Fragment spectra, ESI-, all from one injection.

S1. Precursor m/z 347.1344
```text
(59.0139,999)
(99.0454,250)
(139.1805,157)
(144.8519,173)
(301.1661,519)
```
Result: Main product ions: 99.0454 C5H7O2-, 59.0139 C2H3O2-. The ion is C15H23O9-. It comes off at 3.0 min. Collision energy 30.

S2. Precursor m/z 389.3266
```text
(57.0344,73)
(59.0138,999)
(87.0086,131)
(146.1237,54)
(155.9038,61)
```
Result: The ion is C22H45O5-. It comes off at 3.0 min. Collision energy 30.

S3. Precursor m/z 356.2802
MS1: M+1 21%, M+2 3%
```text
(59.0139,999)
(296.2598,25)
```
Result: The ion is C20H38NO4-. It comes off at 3.2 min. Collision energy 30.

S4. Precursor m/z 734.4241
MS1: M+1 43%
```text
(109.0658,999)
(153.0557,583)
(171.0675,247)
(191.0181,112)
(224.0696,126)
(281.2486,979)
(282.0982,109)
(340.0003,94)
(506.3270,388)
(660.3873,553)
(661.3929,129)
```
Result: Main product ions: 660.3873 C33H59NO10P-, 281.2486 C18H33O2-, 153.0557 C8H9O3-, 109.0658 C7H9O-. The ion is C36H65NO12P-. It comes off at 3.2 min. Collision energy 30.

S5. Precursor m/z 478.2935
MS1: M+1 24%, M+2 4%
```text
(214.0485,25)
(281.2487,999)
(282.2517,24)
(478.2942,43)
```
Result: The ion is C23H45NO7P-. Possibly formed in the source. It comes off at 3.2 min. Collision energy 30.

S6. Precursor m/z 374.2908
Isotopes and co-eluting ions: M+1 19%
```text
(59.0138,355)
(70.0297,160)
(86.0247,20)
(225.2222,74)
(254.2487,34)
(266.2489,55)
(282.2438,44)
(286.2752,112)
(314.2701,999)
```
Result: The ion is C20H40NO5-. It comes off at 3.2 min. Collision energy 30.

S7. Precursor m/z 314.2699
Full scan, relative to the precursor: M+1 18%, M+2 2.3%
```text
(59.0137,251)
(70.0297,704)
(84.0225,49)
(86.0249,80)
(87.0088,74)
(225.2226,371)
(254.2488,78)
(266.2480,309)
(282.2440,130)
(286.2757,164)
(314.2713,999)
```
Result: The ion is C18H36NO3-. It comes off at 3.3 min. Collision energy 30.

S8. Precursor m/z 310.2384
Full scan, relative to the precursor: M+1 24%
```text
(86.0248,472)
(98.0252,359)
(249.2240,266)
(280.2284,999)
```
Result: Likely formula C18H33NO3 ([M-H]-, ion C18H32NO3-). It comes off at 3.3 min. Collision energy 30.
Candidates for C18H33NO3 [M-H]-, with the chance of each: CCCCCCCCCCCCC=CC1OC(=O)NC1CO (in silico), p=8%; C14-homoserine lactone, CCCCCCCCCCCCCC(=O)NC1CCOC1=O, p=4%; other, p=88%

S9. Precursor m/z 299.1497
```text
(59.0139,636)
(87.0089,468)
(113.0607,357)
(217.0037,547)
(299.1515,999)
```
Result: The ion is C15H23O6-. Another ion of the same compound would help confirm this. It comes off at 3.3 min. Collision energy 30.

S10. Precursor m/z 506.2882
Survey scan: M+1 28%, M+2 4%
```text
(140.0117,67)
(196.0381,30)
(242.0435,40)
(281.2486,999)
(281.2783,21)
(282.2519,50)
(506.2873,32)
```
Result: Likely formula C24H46NO8P ([M-H]-, ion C24H45NO8P-). It comes off at 3.5 min. Collision energy 30.
Candidates for C24H46NO8P [M-H]-, with the chance of each: CCCCCCCCC=CCCCCCCCC(=O)OCC(COP(=O)(O)OCCN)OC=O (in silico), p=15%; CCCCCCCCC=CCCCCCCCC(=O)OC(COC=O)COP(=O)(O)OCCN (in silico), p=8%; other, p=77%

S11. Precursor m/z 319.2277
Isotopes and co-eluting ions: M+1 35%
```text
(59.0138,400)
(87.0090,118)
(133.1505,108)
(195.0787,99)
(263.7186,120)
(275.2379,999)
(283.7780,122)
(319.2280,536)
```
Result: Likely formula C20H32O3 ([M-H]-, ion C20H31O3-). It comes off at 3.5 min. Collision energy 30.

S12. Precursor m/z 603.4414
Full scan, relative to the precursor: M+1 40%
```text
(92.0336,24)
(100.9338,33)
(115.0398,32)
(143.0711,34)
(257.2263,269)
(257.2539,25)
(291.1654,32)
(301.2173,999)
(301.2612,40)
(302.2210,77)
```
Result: The ion is C40H59O4-. It comes off at 3.6 min. Collision energy 30.

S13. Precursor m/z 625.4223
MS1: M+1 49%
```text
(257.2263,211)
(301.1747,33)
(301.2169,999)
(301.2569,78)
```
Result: The ion is C40H58NaO4-. Another ion of the same compound would help confirm this. It comes off at 3.6 min. Collision energy 30.

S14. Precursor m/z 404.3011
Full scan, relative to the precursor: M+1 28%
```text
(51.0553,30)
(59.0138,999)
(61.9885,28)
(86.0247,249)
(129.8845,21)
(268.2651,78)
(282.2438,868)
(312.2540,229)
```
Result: The ion is C21H42NO6-. Another ion of the same compound would help confirm this. It comes off at 3.6 min. Collision energy 30.

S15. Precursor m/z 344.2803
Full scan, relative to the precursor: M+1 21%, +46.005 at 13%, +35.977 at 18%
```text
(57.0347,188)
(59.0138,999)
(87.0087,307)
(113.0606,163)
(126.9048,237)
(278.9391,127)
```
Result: The ion is C19H38NO4-. It comes off at 3.7 min. Collision energy 30.

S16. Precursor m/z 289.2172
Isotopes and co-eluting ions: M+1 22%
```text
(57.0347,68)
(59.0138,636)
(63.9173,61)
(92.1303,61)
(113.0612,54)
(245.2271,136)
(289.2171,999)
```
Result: Assigned ions: 245.2271 C18H29-, 113.0612 C6H9O2-, 59.0138 C2H3O2-, 57.0347 C3H5O-. Best ion formula, uncertain: C19H29O2-. It comes off at 3.7 min. Collision energy 30.

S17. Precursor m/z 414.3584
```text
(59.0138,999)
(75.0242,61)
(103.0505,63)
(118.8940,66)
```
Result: The ion is C24H48NO4-. It comes off at 3.8 min. Collision energy 30.

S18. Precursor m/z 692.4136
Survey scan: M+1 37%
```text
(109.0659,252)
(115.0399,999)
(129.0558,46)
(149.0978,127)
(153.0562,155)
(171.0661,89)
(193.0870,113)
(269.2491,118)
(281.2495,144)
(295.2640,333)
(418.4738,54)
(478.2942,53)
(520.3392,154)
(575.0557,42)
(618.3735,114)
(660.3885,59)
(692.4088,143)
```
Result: Formula only (level 4): ion C34H63NO11P-; adduct uncertain. It comes off at 3.9 min. Collision energy 30.

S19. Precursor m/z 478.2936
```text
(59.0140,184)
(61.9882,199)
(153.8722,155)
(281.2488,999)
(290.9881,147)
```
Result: The ion is C23H45NO7P-. Class: Glycerophospholipids. It comes off at 3.9 min. Collision energy 30.

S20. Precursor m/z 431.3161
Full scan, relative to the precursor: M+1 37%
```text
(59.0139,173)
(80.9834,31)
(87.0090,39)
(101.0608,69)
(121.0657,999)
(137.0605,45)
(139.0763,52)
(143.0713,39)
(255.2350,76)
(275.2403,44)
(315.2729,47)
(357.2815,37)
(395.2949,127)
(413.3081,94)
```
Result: Likely formula C27H44O4 ([M-H]-, ion C27H43O4-). It comes off at 4.0 min. Collision energy 30.
Candidates for C27H44O4 [M-H]-, with the chance of each: CC(C)CC=CC(C)C1CCC2C3CC(O)C4(O)CC(O)CC(=O)C4(C)C3CCC12C, p=10%; C=C1C(=CC=C2CCCC3(C)C2CCC3C(C)CCC(O)C(C)C)CC(O)(O)CC1O, p=7%; C=C1C(=CC=C2CC(O)CC3(C)C2CCC3C(C)CCCC(C)(C)O)CC(O)CC1O, p=5%; other, p=78%

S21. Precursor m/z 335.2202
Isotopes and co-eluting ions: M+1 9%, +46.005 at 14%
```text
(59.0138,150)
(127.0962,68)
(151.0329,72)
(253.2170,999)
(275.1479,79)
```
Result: The ion is C18H32NaO4-. Another ion of the same compound would help confirm this. It comes off at 4.0 min. Collision energy 30.

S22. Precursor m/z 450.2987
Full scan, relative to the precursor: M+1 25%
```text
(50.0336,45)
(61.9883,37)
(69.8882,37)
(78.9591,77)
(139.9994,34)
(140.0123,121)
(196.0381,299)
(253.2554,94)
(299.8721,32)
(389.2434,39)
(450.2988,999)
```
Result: Fragment formulas: 196.0381 C5H11NO5P-, 140.0123 C2H7NO4P-, 78.9591 O3P-. The ion is C22H45NO6P-. Class: Glycerophospholipids. It comes off at 4.1 min. Collision energy 30.

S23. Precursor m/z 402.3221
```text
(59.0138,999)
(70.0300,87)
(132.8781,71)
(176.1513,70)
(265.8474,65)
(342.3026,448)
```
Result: The ion is C22H44NO5-. It comes off at 4.1 min. Collision energy 30.

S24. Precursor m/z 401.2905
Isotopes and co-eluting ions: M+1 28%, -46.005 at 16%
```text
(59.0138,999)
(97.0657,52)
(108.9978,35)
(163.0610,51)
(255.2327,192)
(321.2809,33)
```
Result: The ion is C22H41O6-. It comes off at 4.1 min. Collision energy 30.

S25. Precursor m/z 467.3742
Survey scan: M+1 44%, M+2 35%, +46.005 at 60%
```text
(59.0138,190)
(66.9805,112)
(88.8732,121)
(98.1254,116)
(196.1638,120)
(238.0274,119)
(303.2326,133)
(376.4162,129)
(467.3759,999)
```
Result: No confident match or formula. It comes off at 4.1 min. Collision energy 30.

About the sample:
Mass spectrometer: Thermo Orbitrap ID-X Tribrid
Sample: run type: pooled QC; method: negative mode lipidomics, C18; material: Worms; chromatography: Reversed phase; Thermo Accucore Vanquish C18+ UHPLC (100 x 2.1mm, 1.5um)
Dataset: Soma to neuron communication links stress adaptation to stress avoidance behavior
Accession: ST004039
